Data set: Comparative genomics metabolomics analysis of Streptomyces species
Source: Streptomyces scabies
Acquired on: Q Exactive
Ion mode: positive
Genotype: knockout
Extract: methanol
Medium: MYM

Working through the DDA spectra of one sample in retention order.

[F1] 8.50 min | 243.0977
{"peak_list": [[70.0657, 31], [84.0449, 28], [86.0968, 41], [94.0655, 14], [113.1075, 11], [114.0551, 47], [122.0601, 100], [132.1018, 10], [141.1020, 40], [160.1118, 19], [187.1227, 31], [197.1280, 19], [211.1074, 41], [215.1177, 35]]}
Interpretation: The ion is C10H15N2O5+.
Peak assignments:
m/z 70.0657 C4H8N+
m/z 84.0449 C4H6NO+
m/z 86.0968 C5H12N+
m/z 94.0655 C6H8N+
m/z 113.1075 C6H13N2+
m/z 114.0551 C5H8NO2+
m/z 122.0601 C7H8NO+
m/z 141.1020 C7H13N2O+

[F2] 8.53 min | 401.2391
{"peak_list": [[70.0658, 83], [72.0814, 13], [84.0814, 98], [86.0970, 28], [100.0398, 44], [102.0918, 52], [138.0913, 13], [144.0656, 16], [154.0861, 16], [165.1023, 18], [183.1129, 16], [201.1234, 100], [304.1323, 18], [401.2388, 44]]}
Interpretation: [M+H]+, C18H32N4O6, O=C1CCC(=O)N(O)CCCCCNC(=O)CCC(=O)N(O)CCCCCN1, Bisucaberin [level 2].
Peak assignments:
m/z 70.0658 C4H8N+
m/z 72.0814 C4H10N+
m/z 84.0814 C5H10N+
m/z 86.0970 C5H12N+
m/z 100.0398 C4H6NO2+
m/z 102.0918 C5H12NO+
m/z 138.0913 C8H12NO+
m/z 154.0861 C8H12NO2+
m/z 165.1023 C9H13N2O+
m/z 183.1129 C9H15N2O2+
m/z 201.1234 C9H17N2O3+
m/z 401.2388 C18H33N4O6+ (precursor)

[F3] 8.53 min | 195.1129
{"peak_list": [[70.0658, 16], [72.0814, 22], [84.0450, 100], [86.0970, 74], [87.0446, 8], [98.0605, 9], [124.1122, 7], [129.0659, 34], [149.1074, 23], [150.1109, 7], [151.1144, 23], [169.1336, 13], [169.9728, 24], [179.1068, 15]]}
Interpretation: Tentative composition C10H15N2O2+.
Peak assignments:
m/z 70.0658 C4H8N+
m/z 72.0814 C4H10N+
m/z 84.0450 C4H6NO+
m/z 86.0970 C5H12N+
m/z 87.0446 C4H7O2+
m/z 98.0605 C5H8NO+ loss of C5H7NO
m/z 124.1122 C8H14N+ loss of C2HNO2
m/z 129.0659 C5H9N2O2+ loss of C5H6
m/z 149.1074 C9H13N2+ loss of CH2O2

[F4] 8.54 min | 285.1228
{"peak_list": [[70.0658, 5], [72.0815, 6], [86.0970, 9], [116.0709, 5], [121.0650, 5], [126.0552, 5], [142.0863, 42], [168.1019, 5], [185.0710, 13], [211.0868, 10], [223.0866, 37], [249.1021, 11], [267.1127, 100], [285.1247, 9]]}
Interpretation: Tentative composition C16H17N2O3+.
Peak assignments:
m/z 70.0658 C4H8N+
m/z 72.0815 C4H10N+
m/z 116.0709 C5H10NO2+
m/z 121.0650 C8H9O+
m/z 126.0552 C6H8NO2+
m/z 142.0863 C7H12NO2+
m/z 185.0710 C11H9N2O+
m/z 211.0868 C13H11N2O+ loss of C3H6O2
m/z 223.0866 C14H11N2O+ loss of C2H6O2
m/z 249.1021 C16H13N2O+ loss of 2 H2O
m/z 267.1127 C16H15N2O2+ loss of H2O
m/z 285.1247 C16H17N2O3+ (precursor)
Ranked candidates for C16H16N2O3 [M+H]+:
Fusarindole D, O=C(CCC(O)CO)c1nccc2c1[nH]c1ccccc12, p=30%
Fusarindole E, O=C(c1nccc2c1[nH]c1ccccc12)C(O)CCCO, p=9%
not listed, p=61%

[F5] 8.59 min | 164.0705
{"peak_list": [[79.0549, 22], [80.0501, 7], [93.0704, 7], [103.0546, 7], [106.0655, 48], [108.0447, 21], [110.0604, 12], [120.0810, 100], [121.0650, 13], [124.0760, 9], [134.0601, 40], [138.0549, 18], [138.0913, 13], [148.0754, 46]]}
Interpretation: Tentative composition C9H10NO2+.
Peak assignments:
m/z 79.0549 C6H7+ loss of C3H3NO2
m/z 80.0501 C5H6N+ loss of C4H4O2
m/z 93.0704 C7H9+ loss of C2HNO2
m/z 103.0546 C8H7+ loss of CH3NO2
m/z 106.0655 C7H8N+ loss of C2H2O2
m/z 108.0447 C6H6NO+ loss of C3H4O
m/z 110.0604 C6H8NO+ loss of C3H2O
m/z 120.0810 C8H10N+ loss of CO2
m/z 121.0650 C8H9O+ loss of HNCO
m/z 134.0601 C8H8NO+ loss of CH2O
m/z 138.0549 C7H8NO2+ loss of C2H2

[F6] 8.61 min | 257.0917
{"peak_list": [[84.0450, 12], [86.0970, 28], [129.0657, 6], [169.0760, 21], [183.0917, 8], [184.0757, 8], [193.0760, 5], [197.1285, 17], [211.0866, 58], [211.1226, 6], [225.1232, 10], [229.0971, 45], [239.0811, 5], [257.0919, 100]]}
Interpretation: The ion is C14H13N2O3+.
Peak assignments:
m/z 84.0450 C4H6NO+
m/z 169.0760 C11H9N2+ loss of C3H4O3
m/z 183.0917 C12H11N2+ loss of C2H2O3
m/z 184.0757 C12H10NO+ loss of C2H3NO2
m/z 193.0760 C13H9N2+ loss of CH2O2 + H2O
m/z 211.0866 C13H11N2O+ loss of CH2O2
m/z 229.0971 C13H13N2O2+ loss of CO
m/z 239.0811 C14H11N2O2+ loss of H2O
m/z 257.0919 C14H13N2O3+ (precursor)

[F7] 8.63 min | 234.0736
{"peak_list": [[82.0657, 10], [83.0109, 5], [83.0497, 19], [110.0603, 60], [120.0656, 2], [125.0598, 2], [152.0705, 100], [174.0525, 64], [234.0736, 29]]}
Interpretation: C10H13NNaO4+; most likely C10H13NO4 as [M+Na]+. No structure assigned.
Peak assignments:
m/z 82.0657 C5H8N+
m/z 83.0109 C2H4NaO2+
m/z 83.0497 C5H7O+
m/z 110.0603 C6H8NO+
m/z 152.0705 C8H10NO2+ loss of C2H3NaO2
m/z 174.0525 C8H9NNaO2+ loss of C2H4O2
m/z 234.0736 C10H13NNaO4+ (precursor)

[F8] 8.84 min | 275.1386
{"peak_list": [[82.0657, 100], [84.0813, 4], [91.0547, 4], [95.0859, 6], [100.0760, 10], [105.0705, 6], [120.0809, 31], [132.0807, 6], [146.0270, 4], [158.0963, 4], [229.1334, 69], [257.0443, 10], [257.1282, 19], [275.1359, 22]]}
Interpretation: C15H19N2O3+; most likely C15H18N2O3 as [M+H]+. No structure assigned. Class: Carboxylic acids and derivatives.
Peak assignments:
m/z 82.0657 C5H8N+
m/z 84.0813 C5H10N+
m/z 91.0547 C7H7+
m/z 95.0859 C7H11+
m/z 100.0760 C5H10NO+
m/z 105.0705 C8H9+
m/z 120.0809 C8H10N+
m/z 132.0807 C9H10N+
m/z 229.1334 C14H17N2O+ loss of CH2O2
m/z 257.1282 C15H17N2O2+ loss of H2O

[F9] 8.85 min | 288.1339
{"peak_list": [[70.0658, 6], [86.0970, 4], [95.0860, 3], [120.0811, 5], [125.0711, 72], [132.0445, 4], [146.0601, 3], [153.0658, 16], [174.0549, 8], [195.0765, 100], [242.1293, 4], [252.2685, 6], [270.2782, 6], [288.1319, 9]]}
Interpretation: The ion is C15H18N3O3+.
Peak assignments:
m/z 70.0658 C4H8N+
m/z 120.0811 C8H10N+
m/z 125.0711 C6H9N2O+
m/z 132.0445 C8H6NO+
m/z 153.0658 C7H9N2O2+
m/z 174.0549 C10H8NO2+
m/z 195.0765 C9H11N2O3+ loss of C6H7N
m/z 242.1293 C14H16N3O+ loss of CH2O2
m/z 288.1319 C15H18N3O3+ (precursor)

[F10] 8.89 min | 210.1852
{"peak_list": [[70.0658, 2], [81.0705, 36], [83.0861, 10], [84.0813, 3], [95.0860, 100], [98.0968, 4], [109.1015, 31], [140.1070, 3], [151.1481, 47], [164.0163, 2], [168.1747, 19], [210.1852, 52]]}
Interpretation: The ion is C13H24NO+.
Peak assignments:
m/z 81.0705 C6H9+
m/z 83.0861 C6H11+
m/z 95.0860 C7H11+
m/z 98.0968 C6H12N+
m/z 109.1015 C8H13+
m/z 151.1481 C11H19+ loss of C2H5NO
m/z 168.1747 C11H22N+ loss of C2H2O
m/z 210.1852 C13H24NO+ (precursor)
Ranked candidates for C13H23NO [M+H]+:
N-[(2E,4E)-undeca-2,4-dienyl]acetamide, CCCCCCC=CC=CCNC(C)=O, p=12%
not listed, p=88%

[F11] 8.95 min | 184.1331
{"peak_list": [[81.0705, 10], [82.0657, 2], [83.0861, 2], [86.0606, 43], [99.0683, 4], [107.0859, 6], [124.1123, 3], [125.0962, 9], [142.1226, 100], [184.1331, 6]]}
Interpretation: The ion is C10H18NO2+.
Peak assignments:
m/z 81.0705 C6H9+
m/z 86.0606 C4H8NO+ loss of C6H10O
m/z 107.0859 C8H11+ loss of C2H7NO2
m/z 125.0962 C8H13O+ loss of C2H5NO
m/z 142.1226 C8H16NO+ loss of C2H2O
m/z 184.1331 C10H18NO2+ (precursor)

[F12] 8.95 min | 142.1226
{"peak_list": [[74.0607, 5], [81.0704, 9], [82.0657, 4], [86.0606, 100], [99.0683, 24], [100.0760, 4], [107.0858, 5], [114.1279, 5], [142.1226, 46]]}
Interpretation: The ion is C8H16NO+. Possibly an in-source product of F11.
Peak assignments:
m/z 74.0607 C3H8NO+ loss of C5H8
m/z 81.0704 C6H9+ loss of C2H7NO
m/z 86.0606 C4H8NO+ loss of C4H8
m/z 100.0760 C5H10NO+ loss of C3H6
m/z 107.0858 C8H11+ loss of H2O + NH3
m/z 114.1279 C7H16N+ loss of CO
m/z 142.1226 C8H16NO+ (precursor)

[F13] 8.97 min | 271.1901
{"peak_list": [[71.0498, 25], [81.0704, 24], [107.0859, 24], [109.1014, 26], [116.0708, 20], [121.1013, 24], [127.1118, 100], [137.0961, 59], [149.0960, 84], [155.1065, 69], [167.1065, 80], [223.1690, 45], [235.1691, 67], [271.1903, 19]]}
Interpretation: C15H27O4+ fits the precursor and fragments; [M+H]+ of C15H26O4. Structure not assigned.
Peak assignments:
m/z 71.0498 C4H7O+
m/z 81.0704 C6H9+
m/z 107.0859 C8H11+
m/z 109.1014 C8H13+
m/z 121.1013 C9H13+
m/z 127.1118 C8H15O+
m/z 137.0961 C9H13O+
m/z 149.0960 C10H13O+
m/z 155.1065 C9H15O2+
m/z 167.1065 C10H15O2+
m/z 223.1690 C14H23O2+ loss of CH4O2
m/z 235.1691 C15H23O2+ loss of 2 H2O
m/z 271.1903 C15H27O4+ (precursor)

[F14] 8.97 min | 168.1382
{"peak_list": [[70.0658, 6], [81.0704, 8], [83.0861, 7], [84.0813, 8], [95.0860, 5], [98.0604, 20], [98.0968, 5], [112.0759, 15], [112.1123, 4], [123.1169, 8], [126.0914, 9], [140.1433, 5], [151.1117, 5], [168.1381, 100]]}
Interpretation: The ion is C10H18NO+.
Peak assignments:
m/z 70.0658 C4H8N+ loss of C6H10O
m/z 81.0704 C6H9+ loss of C4H9NO
m/z 83.0861 C6H11+ loss of C4H7NO
m/z 84.0813 C5H10N+ loss of C5H8O
m/z 95.0860 C7H11+ loss of C3H7NO
m/z 98.0604 C5H8NO+ loss of C5H10
m/z 98.0968 C6H12N+ loss of C4H6O
m/z 112.0759 C6H10NO+ loss of C4H8
m/z 112.1123 C7H14N+ loss of C3H4O
m/z 123.1169 C9H15+ loss of CH3NO
m/z 126.0914 C7H12NO+ loss of C3H6
m/z 140.1433 C9H18N+ loss of CO
m/z 151.1117 C10H15O+ loss of NH3
m/z 168.1381 C10H18NO+ (precursor)

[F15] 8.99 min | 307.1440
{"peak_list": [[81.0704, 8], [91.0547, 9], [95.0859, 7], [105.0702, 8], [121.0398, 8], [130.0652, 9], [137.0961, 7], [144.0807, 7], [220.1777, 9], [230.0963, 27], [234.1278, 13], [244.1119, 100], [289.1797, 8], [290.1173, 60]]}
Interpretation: The ion is C19H19N2O2+.
Peak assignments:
m/z 81.0704 C6H9+
m/z 91.0547 C7H7+
m/z 95.0859 C7H11+
m/z 105.0702 C8H9+
m/z 121.0398 C6H5N2O+
m/z 130.0652 C9H8N+
m/z 137.0961 C9H13O+
m/z 144.0807 C10H10N+
m/z 230.0963 C17H12N+ loss of C2H7NO2
m/z 234.1278 C17H16N+ loss of C2H3NO2
m/z 244.1119 C18H14N+ loss of CH5NO2
m/z 290.1173 C19H16NO2+ loss of NH3

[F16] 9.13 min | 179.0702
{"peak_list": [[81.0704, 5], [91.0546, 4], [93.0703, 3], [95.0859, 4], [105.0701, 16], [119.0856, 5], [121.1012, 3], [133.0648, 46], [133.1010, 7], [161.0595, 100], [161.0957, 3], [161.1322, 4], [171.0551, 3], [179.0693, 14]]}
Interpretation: C10H11O3+; most likely C10H10O3 as [M+H]+. No structure assigned.
Peak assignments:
m/z 81.0704 C6H9+ loss of C4H2O3
m/z 91.0546 C7H7+ loss of C3H4O3
m/z 105.0701 C8H9+ loss of C2H2O3
m/z 133.0648 C9H9O+ loss of CH2O2
m/z 161.0595 C10H9O2+ loss of H2O
m/z 179.0693 C10H11O3+ (precursor)

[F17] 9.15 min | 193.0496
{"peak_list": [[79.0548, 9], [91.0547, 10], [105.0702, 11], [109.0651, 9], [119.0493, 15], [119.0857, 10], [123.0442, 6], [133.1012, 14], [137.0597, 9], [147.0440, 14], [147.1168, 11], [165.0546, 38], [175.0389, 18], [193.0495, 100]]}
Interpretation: The ion is C10H9O4+.
Peak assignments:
m/z 79.0548 C6H7+
m/z 91.0547 C7H7+
m/z 105.0702 C8H9+ loss of C2O4
m/z 109.0651 C7H9O+ loss of C3O3
m/z 119.0493 C8H7O+ loss of C2H2O3
m/z 123.0442 C7H7O2+ loss of C3H2O2
m/z 137.0597 C8H9O2+ loss of C2O2
m/z 147.0440 C9H7O2+ loss of CH2O2
m/z 165.0546 C9H9O3+ loss of CO
m/z 175.0389 C10H7O3+ loss of H2O
m/z 193.0495 C10H9O4+ (precursor)

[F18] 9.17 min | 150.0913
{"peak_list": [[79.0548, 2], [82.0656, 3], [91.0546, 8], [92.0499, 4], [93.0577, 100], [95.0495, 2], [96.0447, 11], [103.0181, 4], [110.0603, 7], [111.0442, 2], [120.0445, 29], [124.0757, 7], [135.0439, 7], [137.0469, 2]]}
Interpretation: The ion is C9H12NO+.
Peak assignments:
m/z 91.0546 C7H7+ loss of C2H5NO
m/z 93.0577 C6H7N+•
m/z 96.0447 C5H6NO+ loss of C4H6
m/z 110.0603 C6H8NO+ loss of C3H4
m/z 120.0445 C7H6NO+ loss of C2H6
m/z 124.0757 C7H10NO+ loss of C2H2

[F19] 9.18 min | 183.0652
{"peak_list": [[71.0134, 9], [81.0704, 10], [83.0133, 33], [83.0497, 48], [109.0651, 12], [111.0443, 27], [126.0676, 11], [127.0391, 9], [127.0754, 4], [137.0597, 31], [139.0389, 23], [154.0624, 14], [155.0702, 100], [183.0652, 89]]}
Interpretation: C9H11O4+; most likely C9H10O4 as [M+H]+. No structure assigned.
Peak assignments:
m/z 71.0134 C3H3O2+
m/z 81.0704 C6H9+
m/z 83.0133 C4H3O2+
m/z 83.0497 C5H7O+
m/z 109.0651 C7H9O+ loss of C2H2O3
m/z 111.0443 C6H7O2+ loss of C3H4O2
m/z 127.0391 C6H7O3+ loss of C3H4O
m/z 127.0754 C7H11O2+ loss of C2O2
m/z 137.0597 C8H9O2+ loss of CH2O2
m/z 139.0389 C7H7O3+ loss of C2H4O
m/z 154.0624 C8H10O3+•
m/z 155.0702 C8H11O3+ loss of CO
m/z 183.0652 C9H11O4+ (precursor)

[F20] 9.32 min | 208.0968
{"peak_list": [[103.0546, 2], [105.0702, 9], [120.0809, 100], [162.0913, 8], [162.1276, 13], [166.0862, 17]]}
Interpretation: Putatively N-acetylphenylalanine (C11H13NO3, [M+H]+): CC(=O)NC(Cc1ccccc1)C(=O)O.
Peak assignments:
m/z 103.0546 C8H7+
m/z 120.0809 C8H10N+ phenylalanine immonium
m/z 162.0913 C10H12NO+ loss of CH2O2
m/z 166.0862 C9H12NO2+ loss of C2H2O

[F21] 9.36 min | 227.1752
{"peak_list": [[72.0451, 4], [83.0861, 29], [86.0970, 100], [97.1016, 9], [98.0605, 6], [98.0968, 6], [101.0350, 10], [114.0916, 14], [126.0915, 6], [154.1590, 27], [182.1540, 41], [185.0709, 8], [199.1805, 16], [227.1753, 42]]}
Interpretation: The ion is C12H23N2O2+.
Peak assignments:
m/z 83.0861 C6H11+
m/z 86.0970 C5H12N+
m/z 97.1016 C7H13+
m/z 98.0605 C5H8NO+
m/z 98.0968 C6H12N+
m/z 101.0350 C3H5N2O2+
m/z 114.0916 C6H12NO+
m/z 126.0915 C7H12NO+
m/z 154.1590 C10H20N+ loss of C2H3NO2
m/z 182.1540 C11H20NO+ loss of CH3NO
m/z 199.1805 C11H23N2O+ loss of CO
m/z 227.1753 C12H23N2O2+ (precursor)

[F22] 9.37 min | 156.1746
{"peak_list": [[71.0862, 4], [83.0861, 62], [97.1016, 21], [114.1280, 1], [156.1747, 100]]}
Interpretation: The ion is C10H22N+.
Peak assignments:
m/z 71.0862 C5H11+ loss of C5H11N
m/z 83.0861 C6H11+ loss of C4H11N
m/z 97.1016 C7H13+ loss of C3H9N
m/z 156.1747 C10H22N+ (precursor)

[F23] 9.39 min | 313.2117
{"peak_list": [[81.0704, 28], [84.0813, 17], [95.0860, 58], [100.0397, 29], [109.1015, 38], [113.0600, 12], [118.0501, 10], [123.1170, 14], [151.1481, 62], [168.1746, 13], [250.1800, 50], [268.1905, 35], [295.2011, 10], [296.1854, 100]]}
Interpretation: The ion is C16H29N2O4+.
Peak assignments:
m/z 81.0704 C6H9+
m/z 84.0813 C5H10N+
m/z 95.0860 C7H11+
m/z 100.0397 C4H6NO2+
m/z 109.1015 C8H13+
m/z 113.0600 C6H9O2+
m/z 118.0501 C4H8NO3+
m/z 123.1170 C9H15+
m/z 151.1481 C11H19+
m/z 168.1746 C11H22N+
m/z 250.1800 C15H24NO2+ loss of CH5NO2
m/z 268.1905 C15H26NO3+ loss of CH3NO
m/z 295.2011 C16H27N2O3+ loss of H2O
m/z 296.1854 C16H26NO4+ loss of NH3

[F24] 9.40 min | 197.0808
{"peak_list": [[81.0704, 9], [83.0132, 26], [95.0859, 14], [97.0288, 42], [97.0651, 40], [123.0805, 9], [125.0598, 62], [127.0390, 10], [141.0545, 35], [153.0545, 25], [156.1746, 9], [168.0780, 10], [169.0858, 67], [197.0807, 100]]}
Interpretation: The ion is C10H13O4+.
Peak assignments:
m/z 81.0704 C6H9+
m/z 83.0132 C4H3O2+
m/z 95.0859 C7H11+
m/z 97.0288 C5H5O2+
m/z 97.0651 C6H9O+
m/z 123.0805 C8H11O+ loss of C2H2O3
m/z 125.0598 C7H9O2+ loss of C3H4O2
m/z 127.0390 C6H7O3+ loss of C4H6O
m/z 141.0545 C7H9O3+ loss of C3H4O
m/z 153.0545 C8H9O3+ loss of C2H4O
m/z 168.0780 C9H12O3+•
m/z 169.0858 C9H13O3+ loss of CO
m/z 197.0807 C10H13O4+ (precursor)

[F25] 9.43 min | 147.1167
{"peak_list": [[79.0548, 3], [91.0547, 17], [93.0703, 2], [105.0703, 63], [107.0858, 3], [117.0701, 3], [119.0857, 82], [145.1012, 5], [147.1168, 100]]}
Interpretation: The ion is C11H15+.
Peak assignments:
m/z 91.0547 C7H7+ loss of C4H8
m/z 105.0703 C8H9+ loss of C3H6
m/z 117.0701 C9H9+ loss of C2H6
m/z 119.0857 C9H11+ loss of C2H4
m/z 147.1168 C11H15+ (precursor)

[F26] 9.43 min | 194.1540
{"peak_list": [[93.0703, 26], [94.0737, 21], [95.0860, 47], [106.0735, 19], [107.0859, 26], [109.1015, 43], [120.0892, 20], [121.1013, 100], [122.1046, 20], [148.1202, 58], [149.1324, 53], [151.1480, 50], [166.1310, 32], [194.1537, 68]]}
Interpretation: The ion is C12H20NO+.
Peak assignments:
m/z 93.0703 C7H9+
m/z 95.0860 C7H11+ loss of C5H9NO
m/z 107.0859 C8H11+ loss of C4H9NO
m/z 109.1015 C8H13+ loss of C4H7NO
m/z 121.1013 C9H13+ loss of C3H7NO
m/z 149.1324 C11H17+ loss of CH3NO
m/z 151.1480 C11H19+ loss of HNCO
m/z 194.1537 C12H20NO+ (precursor)
Ranked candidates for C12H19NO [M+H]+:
2-carene-8-acetamide, CC(=O)NCC1(C)C2C=C(C)CCC21, p=20%
4,8,8-trimethyltricyclo[5.1.0.02,4]octane-3-carboxamide, CC1(C)C2CCC3(C)C(C(N)=O)C3C21, p=9%
Bipolamide B, CCC(C)C=C(C)C=CC=CC(N)=O, p=7%
not listed, p=64%

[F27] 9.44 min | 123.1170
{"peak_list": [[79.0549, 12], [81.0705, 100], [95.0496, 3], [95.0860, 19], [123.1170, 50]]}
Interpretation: The ion is C9H15+.
Peak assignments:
m/z 79.0549 C6H7+ loss of C3H8
m/z 81.0705 C6H9+ loss of C3H6
m/z 95.0860 C7H11+ loss of C2H4
m/z 123.1170 C9H15+ (precursor)

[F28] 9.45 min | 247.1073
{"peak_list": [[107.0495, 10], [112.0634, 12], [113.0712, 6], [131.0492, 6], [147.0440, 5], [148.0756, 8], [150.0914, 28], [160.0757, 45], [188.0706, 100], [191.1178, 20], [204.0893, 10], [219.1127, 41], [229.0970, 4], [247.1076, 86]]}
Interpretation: The ion is C13H15N2O3+.
Peak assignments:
m/z 107.0495 C7H7O+
m/z 113.0712 C5H9N2O+
m/z 131.0492 C9H7O+
m/z 147.0440 C9H7O2+
m/z 148.0756 C9H10NO+ loss of C4H5NO2
m/z 150.0914 C9H12NO+ loss of C4H3NO2
m/z 160.0757 C10H10NO+ loss of C3H5NO2
m/z 188.0706 C11H10NO2+ loss of C2H5NO
m/z 191.1178 C11H15N2O+ loss of C2O2
m/z 219.1127 C12H15N2O2+ loss of CO
m/z 247.1076 C13H15N2O3+ (precursor)

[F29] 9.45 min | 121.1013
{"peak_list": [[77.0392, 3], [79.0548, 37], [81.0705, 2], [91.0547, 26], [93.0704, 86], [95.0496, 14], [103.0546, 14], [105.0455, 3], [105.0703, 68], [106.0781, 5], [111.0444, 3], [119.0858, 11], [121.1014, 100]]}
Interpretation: The ion is C9H13+. Co-elutes with F26, which gives this ion as a fragment: possibly formed in the source.
Peak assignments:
m/z 79.0548 C6H7+ loss of C3H6
m/z 91.0547 C7H7+ loss of C2H6
m/z 93.0704 C7H9+ loss of C2H4
m/z 105.0703 C8H9+ loss of CH4
m/z 121.1014 C9H13+ (precursor)

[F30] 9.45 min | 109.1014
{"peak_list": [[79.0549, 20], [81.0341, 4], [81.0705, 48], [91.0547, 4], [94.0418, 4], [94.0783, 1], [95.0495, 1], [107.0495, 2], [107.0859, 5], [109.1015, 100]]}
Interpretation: The ion is C8H13+.
Peak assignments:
m/z 79.0549 C6H7+ loss of C2H6
m/z 81.0705 C6H9+ loss of C2H4
m/z 109.1015 C8H13+ (precursor)
Ranked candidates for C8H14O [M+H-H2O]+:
2-methylhepta-3,5-dien-2-ol, CC=CC=CC(C)(C)O, p=6%
4-methylhepta-3,5-dien-2-ol, CC=CC(C)=CC(C)O, p=5%
not listed, p=89%

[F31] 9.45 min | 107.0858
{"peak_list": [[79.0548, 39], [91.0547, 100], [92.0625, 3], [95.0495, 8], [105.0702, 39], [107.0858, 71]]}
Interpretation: The ion is C8H11+.
Peak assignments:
m/z 79.0548 C6H7+ loss of C2H4
m/z 91.0547 C7H7+ loss of CH4
m/z 107.0858 C8H11+ (precursor)
Ranked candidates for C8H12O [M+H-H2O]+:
2,5-dimethylcyclohexa-2,4-dien-1-ol, CC1=CC=C(C)C(O)C1, p=7%
1,5-dimethylcyclohexa-2,4-dien-1-ol, CC1=CC=CC(C)(O)C1, p=6%
1,4-dimethylcyclohexa-2,4-dien-1-ol, CC1=CCC(C)(O)C=C1, p=5%
not listed, p=82%

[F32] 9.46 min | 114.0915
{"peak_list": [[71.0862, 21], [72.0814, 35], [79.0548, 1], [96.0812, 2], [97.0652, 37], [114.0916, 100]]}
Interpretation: The ion is C6H12NO+.
Peak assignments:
m/z 71.0862 C5H11+ loss of HNCO
m/z 72.0814 C4H10N+ loss of C2H2O
m/z 96.0812 C6H10N+ loss of H2O
m/z 97.0652 C6H9O+ loss of NH3
m/z 114.0916 C6H12NO+ (precursor)

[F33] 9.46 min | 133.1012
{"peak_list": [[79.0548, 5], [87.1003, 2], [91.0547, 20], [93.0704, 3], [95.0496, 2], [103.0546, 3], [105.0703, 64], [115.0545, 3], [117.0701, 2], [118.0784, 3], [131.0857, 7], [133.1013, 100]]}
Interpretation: The ion is C10H13+.
Peak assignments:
m/z 79.0548 C6H7+ loss of C4H6
m/z 91.0547 C7H7+ loss of C3H6
m/z 93.0704 C7H9+ loss of C3H4
m/z 103.0546 C8H7+ loss of C2H6
m/z 105.0703 C8H9+ loss of C2H4
m/z 133.1013 C10H13+ (precursor)
